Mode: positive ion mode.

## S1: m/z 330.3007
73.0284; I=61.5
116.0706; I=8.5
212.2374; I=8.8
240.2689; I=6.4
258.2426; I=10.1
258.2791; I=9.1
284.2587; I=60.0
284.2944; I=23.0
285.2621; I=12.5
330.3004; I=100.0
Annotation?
The ion is C19H40NO3+. Confidence 0.98. RT 8.2 min. Collision energy 35.
Assigned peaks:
73.0284 = C3H5O2+
116.0706 = C5H10NO2+
212.2374 = C14H30N+ (C5H10O3 lost)
240.2689 = C16H34N+ (C3H6O3 lost)
258.2426 = C15H32NO2+ (C4H8O lost)
258.2791 = C16H36NO+ (C3H4O2 lost)
284.2587 = C17H34NO2+ (C2H6O lost)
284.2944 = C18H38NO+ (CH2O2 lost)
330.3004 = C19H40NO3+ precursor

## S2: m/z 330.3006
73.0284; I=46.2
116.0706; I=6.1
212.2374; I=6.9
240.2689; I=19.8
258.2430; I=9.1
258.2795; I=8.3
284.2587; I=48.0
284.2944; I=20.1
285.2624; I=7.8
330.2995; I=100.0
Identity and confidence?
The ion is C19H40NO3+. Confidence 0.98. RT 8.2 min. Collision energy 35.
Assigned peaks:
73.0284 = C3H5O2+
116.0706 = C5H10NO2+
212.2374 = C14H30N+ (C5H10O3 lost)
240.2689 = C16H34N+ (C3H6O3 lost)
258.2430 = C15H32NO2+ (C4H8O lost)
258.2795 = C16H36NO+ (C3H4O2 lost)
284.2587 = C17H34NO2+ (C2H6O lost)
284.2944 = C18H38NO+ (CH2O2 lost)
330.2995 = C19H40NO3+ precursor

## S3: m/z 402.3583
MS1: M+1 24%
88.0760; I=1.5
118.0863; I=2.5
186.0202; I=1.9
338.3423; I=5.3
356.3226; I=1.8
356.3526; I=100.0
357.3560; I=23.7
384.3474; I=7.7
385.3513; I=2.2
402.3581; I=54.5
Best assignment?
C23H48NO4+; most likely C23H47NO4 as [M+H]+. No structure assigned. Confidence 0.98. RT 8.2 min. Collision energy 35.
Assigned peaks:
338.3423 = C22H44NO+ (CH2O2 + H2O lost)
356.3526 = C22H46NO2+ (CH2O2 lost)
384.3474 = C23H46NO3+ (H2O lost)
402.3581 = C23H48NO4+ precursor
Ranked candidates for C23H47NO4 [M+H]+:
CCCCCCCCCCCCCCCCCC(C(=O)O)N(CCO)CCO (in silico), p=15%
not listed, p=85%

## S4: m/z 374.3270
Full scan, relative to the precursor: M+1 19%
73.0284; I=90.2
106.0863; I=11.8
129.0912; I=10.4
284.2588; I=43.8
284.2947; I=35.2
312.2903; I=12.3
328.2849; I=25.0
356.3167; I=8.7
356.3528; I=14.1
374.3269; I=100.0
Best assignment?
Tentative composition C21H44NO4+. Confidence 0.63. RT 8.2 min. Collision energy 35.
Assigned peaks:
73.0284 = C3H5O2+
106.0863 = C4H12NO2+
129.0912 = C7H13O2+
284.2588 = C17H34NO2+ (C4H10O2 lost)
284.2947 = C18H38NO+ (C3H6O3 lost)
312.2903 = C19H38NO2+ (C2H6O2 lost)
328.2849 = C19H38NO3+ (C2H6O lost)
356.3167 = C21H42NO3+ (H2O lost)
374.3269 = C21H44NO4+ precursor

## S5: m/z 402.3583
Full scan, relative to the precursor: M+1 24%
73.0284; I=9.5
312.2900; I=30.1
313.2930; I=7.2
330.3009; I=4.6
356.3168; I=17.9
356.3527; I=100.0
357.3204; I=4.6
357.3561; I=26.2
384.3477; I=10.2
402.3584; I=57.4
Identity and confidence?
C23H48NO4+; most likely C23H47NO4 as [M+H]+. No structure assigned. Confidence 0.93. RT 8.2 min. Collision energy 35.
Assigned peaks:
73.0284 = C3H5O2+
312.2900 = C19H38NO2+ (C4H10O2 lost)
330.3009 = C19H40NO3+ (C4H8O lost)
356.3168 = C21H42NO3+ (C2H6O lost)
356.3527 = C22H46NO2+ (CH2O2 lost)
384.3477 = C23H46NO3+ (H2O lost)
402.3584 = C23H48NO4+ precursor
Ranked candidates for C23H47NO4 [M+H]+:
CCCCCCCCCCCCCCCCCC(C(=O)O)N(CCO)CCO (in silico), p=15%
not listed, p=85%

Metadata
Acquired on: Thermo Orbitrap Exploris 480
Study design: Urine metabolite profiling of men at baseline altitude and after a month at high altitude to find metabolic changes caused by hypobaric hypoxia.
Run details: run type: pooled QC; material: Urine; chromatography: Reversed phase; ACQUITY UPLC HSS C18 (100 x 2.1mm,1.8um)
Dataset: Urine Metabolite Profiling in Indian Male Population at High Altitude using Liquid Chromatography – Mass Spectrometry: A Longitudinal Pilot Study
